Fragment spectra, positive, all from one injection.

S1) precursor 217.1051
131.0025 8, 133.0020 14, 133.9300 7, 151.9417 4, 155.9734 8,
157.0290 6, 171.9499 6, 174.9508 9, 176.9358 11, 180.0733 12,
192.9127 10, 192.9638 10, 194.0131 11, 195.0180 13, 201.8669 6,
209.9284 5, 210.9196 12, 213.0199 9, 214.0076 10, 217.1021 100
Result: No annotation. tR 487 s.

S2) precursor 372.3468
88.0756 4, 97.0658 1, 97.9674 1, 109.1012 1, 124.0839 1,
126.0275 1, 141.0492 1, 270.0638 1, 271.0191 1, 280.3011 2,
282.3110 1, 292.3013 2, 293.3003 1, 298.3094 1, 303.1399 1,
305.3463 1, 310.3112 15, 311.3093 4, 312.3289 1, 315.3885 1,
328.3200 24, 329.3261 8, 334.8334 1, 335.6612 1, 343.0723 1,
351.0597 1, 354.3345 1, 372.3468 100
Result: The ion is C22H46NO3+. Estimated probability 0.99. tR 494 s.
Fragment ions: 88.0756 C4H10NO+ | 109.1012 C8H13+ | 280.3011 C19H38N+ (C3H8O3 lost) | 292.3013 C20H38N+ (C2H8O3 lost) | 298.3094 C19H40NO+ (C3H6O2 lost) | 310.3112 C20H40NO+ (C2H6O2 lost) | 328.3200 C20H42NO2+ (C2H4O lost) | 354.3345 C22H44NO2+ (H2O lost) | 372.3468 precursor

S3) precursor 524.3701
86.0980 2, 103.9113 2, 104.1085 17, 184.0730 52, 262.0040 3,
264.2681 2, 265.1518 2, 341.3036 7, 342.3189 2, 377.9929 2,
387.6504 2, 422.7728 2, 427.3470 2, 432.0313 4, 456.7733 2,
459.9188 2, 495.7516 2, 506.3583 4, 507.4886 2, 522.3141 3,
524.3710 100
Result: The ion is C26H55NO7P+. Class: Glycerophospholipids. Estimated probability 1.00. tR 507 s.
Fragment ions: 86.0980 C5H12N+ | 104.1085 C5H14NO+ | 184.0730 C5H15NO4P+ | 341.3036 C21H41O3+ | 506.3583 C26H53NO6P+ (H2O lost) | 524.3710 precursor

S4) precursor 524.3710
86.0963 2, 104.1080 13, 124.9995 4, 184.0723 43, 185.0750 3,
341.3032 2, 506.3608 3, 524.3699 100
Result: [M+H]+ of LPC 18:0, C26H54NO7P (rule-based lipid annotation). The spectrum gives chain length, not branching or attachment site. tR 508 s.
Fragment ions: 86.0963 C5H12N+ | 104.1080 C5H14NO+ | 124.9995 C2H6O4P+ | 184.0723 C5H15NO4P+ | 341.3032 C21H41O3+ | 506.3608 C26H53NO6P+ (H2O lost) | 524.3699 precursor

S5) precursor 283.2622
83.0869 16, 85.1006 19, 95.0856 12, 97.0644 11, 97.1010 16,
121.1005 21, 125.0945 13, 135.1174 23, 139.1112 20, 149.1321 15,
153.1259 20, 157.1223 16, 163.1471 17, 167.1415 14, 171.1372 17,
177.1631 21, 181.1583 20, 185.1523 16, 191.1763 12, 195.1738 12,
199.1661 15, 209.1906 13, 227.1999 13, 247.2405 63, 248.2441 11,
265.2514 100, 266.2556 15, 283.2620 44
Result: The ion is C18H35O2+. Estimated probability 1.00. tR 510 s.
Fragment ions: 83.0869 C6H11+ | 85.1006 C6H13+ | 95.0856 C7H11+ | 97.0644 C6H9O+ | 97.1010 C7H13+ | 121.1005 C9H13+ | 125.0945 C8H13O+ | 135.1174 C10H15+ | 139.1112 C9H15O+ | 149.1321 C11H17+ | 153.1259 C10H17O+ | 157.1223 C9H17O2+ | 167.1415 C11H19O+ | 171.1372 C10H19O2+ | 181.1583 C12H21O+ | 185.1523 C11H21O2+ (C7H14 lost) | 195.1738 C13H23O+ (C5H12O lost) | 209.1906 C14H25O+ (C4H10O lost) | 227.1999 C14H27O2+ (C4H8 lost) | 247.2405 C18H31+ (2 H2O lost) | 265.2514 C18H33O+ (H2O lost) | 283.2620 precursor

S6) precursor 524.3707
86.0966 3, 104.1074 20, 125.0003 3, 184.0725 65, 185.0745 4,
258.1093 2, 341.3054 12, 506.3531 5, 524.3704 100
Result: [M+H]+ of LPC 18:0, C26H54NO7P (rule-based lipid annotation). The spectrum gives chain length, not branching or attachment site. tR 510 s.
Fragment ions: 86.0966 C5H12N+ | 104.1074 C5H14NO+ | 125.0003 C2H6O4P+ | 184.0725 C5H15NO4P+ | 341.3054 C21H41O3+ | 524.3704 precursor

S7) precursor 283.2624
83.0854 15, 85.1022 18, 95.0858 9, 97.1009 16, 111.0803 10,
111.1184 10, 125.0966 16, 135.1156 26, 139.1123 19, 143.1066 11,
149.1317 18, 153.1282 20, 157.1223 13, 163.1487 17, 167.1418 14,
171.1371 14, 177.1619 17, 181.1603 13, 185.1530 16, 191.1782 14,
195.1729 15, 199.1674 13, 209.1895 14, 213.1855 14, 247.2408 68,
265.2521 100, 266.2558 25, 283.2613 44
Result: The ion is C18H35O2+. Estimated probability 1.00. tR 511 s.
Fragment ions: 83.0854 C6H11+ | 85.1022 C6H13+ | 95.0858 C7H11+ | 97.1009 C7H13+ | 111.0803 C7H11O+ | 111.1184 C8H15+ | 125.0966 C8H13O+ | 135.1156 C10H15+ | 139.1123 C9H15O+ | 143.1066 C8H15O2+ | 149.1317 C11H17+ | 153.1282 C10H17O+ | 157.1223 C9H17O2+ | 167.1418 C11H19O+ | 171.1371 C10H19O2+ | 181.1603 C12H21O+ | 185.1530 C11H21O2+ (C7H14 lost) | 195.1729 C13H23O+ (C5H12O lost) | 199.1674 C12H23O2+ (C6H12 lost) | 209.1895 C14H25O+ (C4H10O lost) | 213.1855 C13H25O2+ (C5H10 lost) | 247.2408 C18H31+ (2 H2O lost) | 265.2521 C18H33O+ (H2O lost) | 283.2613 precursor

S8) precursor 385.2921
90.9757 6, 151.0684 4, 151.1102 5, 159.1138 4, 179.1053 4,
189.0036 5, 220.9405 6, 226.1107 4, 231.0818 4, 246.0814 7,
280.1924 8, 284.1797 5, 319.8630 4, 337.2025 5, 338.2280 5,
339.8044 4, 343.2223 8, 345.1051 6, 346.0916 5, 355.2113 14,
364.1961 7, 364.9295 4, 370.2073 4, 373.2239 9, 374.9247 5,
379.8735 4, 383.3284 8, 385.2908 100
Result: Unassigned. tR 528 s.

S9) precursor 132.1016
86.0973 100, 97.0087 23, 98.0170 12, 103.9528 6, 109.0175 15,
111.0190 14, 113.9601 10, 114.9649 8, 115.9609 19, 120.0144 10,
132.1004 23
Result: Likely formula C6H13NO2 ([M+H]+, ion C6H14NO2+). Class: Carboxylic acids and derivatives. Estimated probability 0.94. tR 547 s.
Fragment ions: 86.0973 C5H12N+ (CH2O2 lost) | 132.1004 precursor
Candidates for C6H13NO2 [M+H]+, with the chance of each: 0.50 Leucine, CC(C)CC(N)C(=O)O | 0.07 Isoleucine, CCC(C)C(N)C(=O)O | 0.43 other

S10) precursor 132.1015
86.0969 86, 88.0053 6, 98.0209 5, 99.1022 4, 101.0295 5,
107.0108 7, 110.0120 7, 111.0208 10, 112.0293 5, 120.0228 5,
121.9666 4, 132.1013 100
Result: Likely formula C6H13NO2 ([M+H]+, ion C6H14NO2+). Class: Carboxylic acids and derivatives. Estimated probability 0.91. tR 548 s.
Fragment ions: 86.0969 C5H12N+ (CH2O2 lost) | 132.1013 precursor
Candidates for C6H13NO2 [M+H]+, with the chance of each: 0.48 Leucine, CC(C)CC(N)C(=O)O | 0.07 Isoleucine, CCC(C)C(N)C(=O)O | 0.45 other

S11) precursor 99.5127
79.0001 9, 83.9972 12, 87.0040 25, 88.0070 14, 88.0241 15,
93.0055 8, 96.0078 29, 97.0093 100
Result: No annotation. tR 567 s.

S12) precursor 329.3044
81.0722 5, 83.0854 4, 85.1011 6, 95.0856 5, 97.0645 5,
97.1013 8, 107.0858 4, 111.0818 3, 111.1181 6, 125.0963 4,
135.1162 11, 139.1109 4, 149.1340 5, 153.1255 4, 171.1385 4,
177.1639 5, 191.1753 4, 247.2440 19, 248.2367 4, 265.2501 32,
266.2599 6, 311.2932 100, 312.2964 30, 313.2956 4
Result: Likely formula C20H40O3 ([M+H]+, ion C20H41O3+). Class: Fatty Acyls. Estimated probability 0.97. tR 625 s.
Fragment ions: 85.1011 C6H13+ | 95.0856 C7H11+ | 97.0645 C6H9O+ | 97.1013 C7H13+ | 107.0858 C8H11+ | 111.1181 C8H15+ | 135.1162 C10H15+ | 139.1109 C9H15O+ | 149.1340 C11H17+ | 177.1639 C13H21+ | 247.2440 C18H31+ (C2H10O3 lost) | 265.2501 C18H33O+ (C2H8O2 lost) | 311.2932 C20H39O2+ (H2O lost)
Candidates for C20H40O3 [M+H]+, with the chance of each: 0.09 ethyl 12-hydroxyoctadecanoate, CCCCCCC(O)CCCCCCCCCCC(=O)OCC | 0.07 ethyl 10-hydroxyoctadecanoate, CCCCCCCCC(O)CCCCCCCCC(=O)OCC | 0.06 ethyl 9-hydroxyoctadecanoate, CCCCCCCCCC(O)CCCCCCCC(=O)OCC | 0.78 other

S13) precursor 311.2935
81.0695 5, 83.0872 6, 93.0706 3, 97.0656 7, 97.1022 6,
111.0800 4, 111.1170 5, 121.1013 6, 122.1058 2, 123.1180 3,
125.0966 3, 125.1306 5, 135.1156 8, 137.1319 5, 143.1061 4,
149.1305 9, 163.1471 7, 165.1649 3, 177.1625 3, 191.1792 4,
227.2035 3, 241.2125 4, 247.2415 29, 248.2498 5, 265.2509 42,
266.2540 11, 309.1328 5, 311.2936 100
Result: Likely formula C20H38O2 ([M+H]+, ion C20H39O2+). Class: Fatty Acyls. Estimated probability 0.96. tR 626 s.
Fragment ions: 81.0695 C6H9+ | 93.0706 C7H9+ | 97.0656 C6H9O+ | 97.1022 C7H13+ | 111.0800 C7H11O+ | 111.1170 C8H15+ | 121.1013 C9H13+ | 123.1180 C9H15+ | 125.0966 C8H13O+ | 135.1156 C10H15+ | 137.1319 C10H17+ | 143.1061 C8H15O2+ | 163.1471 C12H19+ | 165.1649 C12H21+ | 247.2415 C18H31+ (C2H8O2 lost) | 265.2509 C18H33O+ (C2H6O lost) | 311.2936 precursor

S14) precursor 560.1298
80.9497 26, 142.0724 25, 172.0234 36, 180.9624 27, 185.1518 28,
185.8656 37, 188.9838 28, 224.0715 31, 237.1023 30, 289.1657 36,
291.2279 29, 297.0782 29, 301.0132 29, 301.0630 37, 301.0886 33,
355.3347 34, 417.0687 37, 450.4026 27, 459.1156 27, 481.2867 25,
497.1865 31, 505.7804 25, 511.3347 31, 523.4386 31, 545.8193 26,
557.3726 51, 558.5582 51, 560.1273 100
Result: Unassigned. tR 632 s.

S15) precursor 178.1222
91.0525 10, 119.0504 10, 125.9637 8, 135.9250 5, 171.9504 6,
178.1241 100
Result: The ion is C11H16NO+. Estimated probability 0.98. tR 632 s.
Fragment ions: 91.0525 C7H7+ (C4H9NO lost) | 119.0504 C8H7O+ (C3H9N lost) | 178.1241 precursor

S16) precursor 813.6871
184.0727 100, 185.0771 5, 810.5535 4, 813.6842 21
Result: [M+H]+ of SM 42:2;O2, C47H93N2O6P (rule-based lipid annotation). Only the total of carbons and double bonds is known. tR 645 s.
Fragment ions: 184.0727 C5H15NO4P+ | 813.6842 precursor

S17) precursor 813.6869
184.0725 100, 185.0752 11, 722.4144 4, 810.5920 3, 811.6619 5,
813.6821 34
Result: [M+H]+ of SM 42:2;O2, C47H93N2O6P (rule-based lipid annotation). Sum composition; the individual chains are not resolved. tR 656 s.
Fragment ions: 184.0725 C5H15NO4P+ | 813.6821 precursor

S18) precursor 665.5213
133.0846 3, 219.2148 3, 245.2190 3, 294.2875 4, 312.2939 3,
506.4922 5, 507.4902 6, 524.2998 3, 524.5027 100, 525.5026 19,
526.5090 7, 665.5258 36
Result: Likely formula C35H73N2O7P ([M+H]+, ion C35H74N2O7P+). Class: Organic phosphoric acids and derivatives. Estimated probability 0.93. tR 657 s.
Fragment ions: 506.4922 C33H64NO2+ | 507.4902 C32H63N2O2+ | 524.5027 C33H66NO3+ | 665.5258 precursor

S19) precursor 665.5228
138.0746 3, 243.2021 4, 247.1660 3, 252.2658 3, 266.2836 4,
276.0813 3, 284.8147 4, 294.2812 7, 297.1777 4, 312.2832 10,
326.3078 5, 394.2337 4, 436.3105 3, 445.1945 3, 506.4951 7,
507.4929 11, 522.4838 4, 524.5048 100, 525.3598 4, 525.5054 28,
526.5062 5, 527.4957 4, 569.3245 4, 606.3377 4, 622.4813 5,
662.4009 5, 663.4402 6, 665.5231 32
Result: Likely formula C35H73N2O7P ([M+H]+, ion C35H74N2O7P+). Class: Organic phosphoric acids and derivatives. Estimated probability 0.92. tR 664 s.
Fragment ions: 294.2812 C19H36NO+ | 326.3078 C20H40NO2+ | 506.4951 C33H64NO2+ | 524.5048 C33H66NO3+ | 622.4813 C33H69NO7P+ (C2H5N lost) | 665.5231 precursor

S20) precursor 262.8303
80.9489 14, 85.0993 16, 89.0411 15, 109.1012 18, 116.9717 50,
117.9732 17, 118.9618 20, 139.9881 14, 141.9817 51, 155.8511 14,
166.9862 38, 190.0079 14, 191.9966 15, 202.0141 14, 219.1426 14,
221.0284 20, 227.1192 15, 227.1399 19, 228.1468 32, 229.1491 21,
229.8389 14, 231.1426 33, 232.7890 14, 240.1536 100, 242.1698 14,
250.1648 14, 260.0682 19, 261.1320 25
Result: Unknown. tR 673 s.

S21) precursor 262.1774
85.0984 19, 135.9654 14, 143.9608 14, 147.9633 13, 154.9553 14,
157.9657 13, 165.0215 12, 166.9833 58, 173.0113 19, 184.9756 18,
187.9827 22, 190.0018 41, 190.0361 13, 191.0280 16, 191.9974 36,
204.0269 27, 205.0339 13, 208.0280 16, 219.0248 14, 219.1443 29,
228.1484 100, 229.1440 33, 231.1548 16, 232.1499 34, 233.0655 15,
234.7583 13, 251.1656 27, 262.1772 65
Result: No confident match or formula. tR 675 s.

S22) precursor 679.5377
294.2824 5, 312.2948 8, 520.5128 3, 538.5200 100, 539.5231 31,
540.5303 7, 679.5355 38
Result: Likely formula C36H75N2O7P ([M+H]+, ion C36H76N2O7P+). Class: Organic phosphoric acids and derivatives. Estimated probability 0.96. tR 685 s.
Fragment ions: 538.5200 C34H68NO3+ | 679.5355 precursor

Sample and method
Source: Mus musculus
MS platform: maXis
Preparation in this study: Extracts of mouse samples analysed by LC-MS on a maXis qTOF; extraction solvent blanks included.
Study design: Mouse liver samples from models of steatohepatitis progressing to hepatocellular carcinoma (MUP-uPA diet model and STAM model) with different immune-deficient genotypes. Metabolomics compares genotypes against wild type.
Sample: genotype: wild type; model: MUP-uPA
Data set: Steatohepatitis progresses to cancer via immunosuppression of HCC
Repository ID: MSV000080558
